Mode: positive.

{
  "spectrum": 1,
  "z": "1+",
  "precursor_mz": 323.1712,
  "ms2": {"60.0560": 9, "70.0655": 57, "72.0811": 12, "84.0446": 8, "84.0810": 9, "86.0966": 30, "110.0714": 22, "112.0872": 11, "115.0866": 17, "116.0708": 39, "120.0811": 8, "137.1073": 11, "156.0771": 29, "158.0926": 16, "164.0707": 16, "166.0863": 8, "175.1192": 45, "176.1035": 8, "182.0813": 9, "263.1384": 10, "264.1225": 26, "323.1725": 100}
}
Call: The ion is C15H23N4O4+. Likely class: Carboxylic acids and derivatives. Observed at 1.5 min.
Assigned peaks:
323.1725: C15H23N4O4+ (precursor)
264.1225: C14H18NO4+ loss of CH5N3
263.1384: C14H19N2O3+ loss of CH4N2O
182.0813: C9H12NO3+ loss of C6H11N3O
176.1035: C6H14N3O3+ loss of C9H9NO
175.1192: C6H15N4O2+ loss of C9H8O2
166.0863: C9H12NO2+ loss of C6H11N3O2
164.0707: C9H10NO2+ loss of C6H13N3O2
158.0926: C6H12N3O2+ loss of C9H11NO2
156.0771: C6H10N3O2+ loss of C9H13NO2
137.1073: C8H13N2+ loss of C7H10N2O4
120.0811: C8H10N+
116.0708: C5H10NO2+
115.0866: C5H11N2O+
112.0872: C5H10N3+
110.0714: C5H8N3+
86.0966: C5H12N+
84.0810: C5H10N+
84.0446: C4H6NO+
72.0811: C4H10N+
70.0655: C4H8N+

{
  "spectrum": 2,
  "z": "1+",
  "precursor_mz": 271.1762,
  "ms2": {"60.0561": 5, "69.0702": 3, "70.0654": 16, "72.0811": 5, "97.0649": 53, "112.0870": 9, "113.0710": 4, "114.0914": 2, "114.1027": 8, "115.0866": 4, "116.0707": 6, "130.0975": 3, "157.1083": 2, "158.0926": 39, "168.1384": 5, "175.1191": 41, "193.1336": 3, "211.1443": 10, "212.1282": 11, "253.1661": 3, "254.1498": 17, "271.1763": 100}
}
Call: Likely formula C12H22N4O3 ([M+H]+, ion C12H23N4O3+). Likely class: Carboxylic acids and derivatives. Observed at 1.5 min.
Candidates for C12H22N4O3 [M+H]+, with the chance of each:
0.11 CCCC=CC(=O)NC(CCCNC(=N)N)C(=O)O (in silico)
0.89 none of these
Assigned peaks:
271.1763: C12H23N4O3+ (precursor)
254.1498: C12H20N3O3+ loss of NH3
253.1661: C12H21N4O2+ loss of H2O
212.1282: C11H18NO3+ loss of CH5N3
211.1443: C11H19N2O2+ loss of CH4N2O
193.1336: C11H17N2O+ loss of CH6N2O2
175.1191: C6H15N4O2+ loss of C6H8O
168.1384: C10H18NO+ loss of C2H5N3O2
158.0926: C6H12N3O2+ loss of C6H11NO
157.1083: C6H13N4O+ loss of C6H10O2
130.0975: C5H12N3O+ loss of C7H11NO2
116.0707: C5H10NO2+ loss of C7H13N3O
115.0866: C5H11N2O+ loss of C7H12N2O2
114.1027: C5H12N3+ loss of C7H11NO3
113.0710: C5H9N2O+ loss of C7H14N2O2
112.0870: C5H10N3+ loss of C7H13NO3
97.0649: C6H9O+ loss of C6H14N4O2
72.0811: C4H10N+ loss of C8H13N3O3
70.0654: C4H8N+
69.0702: C5H9+

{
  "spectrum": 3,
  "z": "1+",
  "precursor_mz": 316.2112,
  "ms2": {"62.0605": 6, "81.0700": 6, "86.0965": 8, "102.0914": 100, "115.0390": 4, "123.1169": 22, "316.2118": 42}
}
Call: Likely formula C16H29NO5 ([M+H]+, ion C16H30NO5+). Likely class: Fatty Acyls. Observed at 1.6 min.
Candidates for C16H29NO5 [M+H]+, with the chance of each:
0.11 COC(=O)CCC(=O)OCCN1C(C)(C)CC(O)CC1(C)C
0.03 CC1(C)CC(OC(=O)CCCC(=O)O)CC(C)(C)N1CCO (in silico)
0.03 COC(=O)CCC(=O)OC1CC(C)(C)N(CCO)C(C)(C)C1 (in silico)
0.83 none of these
Assigned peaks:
316.2118: C16H30NO5+ (precursor)
123.1169: C9H15+ loss of C7H15NO5
115.0390: C5H7O3+
102.0914: C5H12NO+
86.0965: C5H12N+
81.0700: C6H9+
62.0605: C2H8NO+

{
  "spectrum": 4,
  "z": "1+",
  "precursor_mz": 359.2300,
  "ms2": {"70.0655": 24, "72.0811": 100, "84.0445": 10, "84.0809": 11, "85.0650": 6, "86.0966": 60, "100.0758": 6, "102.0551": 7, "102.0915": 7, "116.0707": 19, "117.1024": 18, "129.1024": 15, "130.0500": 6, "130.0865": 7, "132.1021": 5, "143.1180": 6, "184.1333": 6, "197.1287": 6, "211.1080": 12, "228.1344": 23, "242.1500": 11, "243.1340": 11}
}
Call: Likely formula C16H30N4O5 ([M+H]+, ion C16H31N4O5+). Observed at 1.7 min.
Assigned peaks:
243.1340: C11H19N2O4+ loss of C5H12N2O
242.1500: C11H20N3O3+ loss of C5H11NO2
228.1344: C10H18N3O3+ loss of C6H13NO2
211.1080: C10H15N2O3+ loss of C6H16N2O2
197.1287: C10H17N2O2+ loss of C6H14N2O3
184.1333: C10H18NO2+ loss of C6H13N3O3
143.1180: C7H15N2O+
132.1021: C6H14NO2+
130.0865: C6H12NO2+
130.0500: C5H8NO3+
129.1024: C6H13N2O+
117.1024: C5H13N2O+
116.0707: C5H10NO2+
102.0915: C5H12NO+
102.0551: C4H8NO2+
100.0758: C5H10NO+
86.0966: C5H12N+
85.0650: C5H9O+
84.0809: C5H10N+
84.0445: C4H6NO+
72.0811: C4H10N+
70.0655: C4H8N+

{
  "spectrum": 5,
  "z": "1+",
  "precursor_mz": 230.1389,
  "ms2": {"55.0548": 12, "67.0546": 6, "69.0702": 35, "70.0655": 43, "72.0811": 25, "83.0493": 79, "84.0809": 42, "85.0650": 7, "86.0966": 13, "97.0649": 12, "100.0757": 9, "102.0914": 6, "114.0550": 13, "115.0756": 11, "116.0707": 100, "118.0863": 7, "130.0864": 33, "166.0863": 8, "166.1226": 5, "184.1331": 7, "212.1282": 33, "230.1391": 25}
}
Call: Likely formula C11H19NO4 ([M+H]+, ion C11H20NO4+). Likely class: Carboxylic acids and derivatives. Observed at 1.8 min.
Candidates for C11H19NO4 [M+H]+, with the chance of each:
0.19 CCCC(O)CC(=O)N1CCCC1C(=O)O (in silico)
0.05 1-(6-hydroxyhexanoyl)pyrrolidine-2-carboxylic acid, O=C(O)C1CCCN1C(=O)CCCCCO
0.76 none of these
Assigned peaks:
230.1391: C11H20NO4+ (precursor)
212.1282: C11H18NO3+ loss of H2O
184.1331: C10H18NO2+ loss of CH2O2
166.1226: C10H16NO+ loss of CH2O2 + H2O
166.0863: C9H12NO2+ loss of C2H8O2
130.0864: C6H12NO2+ loss of C5H8O2
118.0863: C5H12NO2+ loss of C6H8O2
116.0707: C5H10NO2+ loss of C6H10O2
115.0756: C6H11O2+ loss of C5H9NO2
114.0550: C5H8NO2+ loss of C6H12O2
102.0914: C5H12NO+ loss of C6H8O3
100.0757: C5H10NO+ loss of C6H10O3
97.0649: C6H9O+ loss of C5H11NO3
86.0966: C5H12N+ loss of C6H8O4
85.0650: C5H9O+ loss of C6H11NO3
84.0809: C5H10N+ loss of C6H10O4
83.0493: C5H7O+ loss of C6H13NO3
72.0811: C4H10N+ loss of C7H10O4
70.0655: C4H8N+ loss of C7H12O4
69.0702: C5H9+ loss of C6H11NO4
67.0546: C5H7+ loss of C6H13NO4
55.0548: C4H7+ loss of C7H13NO4

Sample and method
Source given for the study: environmental samples
Acquired on: Q Exactive
Preparation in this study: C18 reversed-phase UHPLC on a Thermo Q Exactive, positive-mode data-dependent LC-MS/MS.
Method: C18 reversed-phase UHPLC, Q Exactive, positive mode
Dataset: EMP 500 Metabolomics
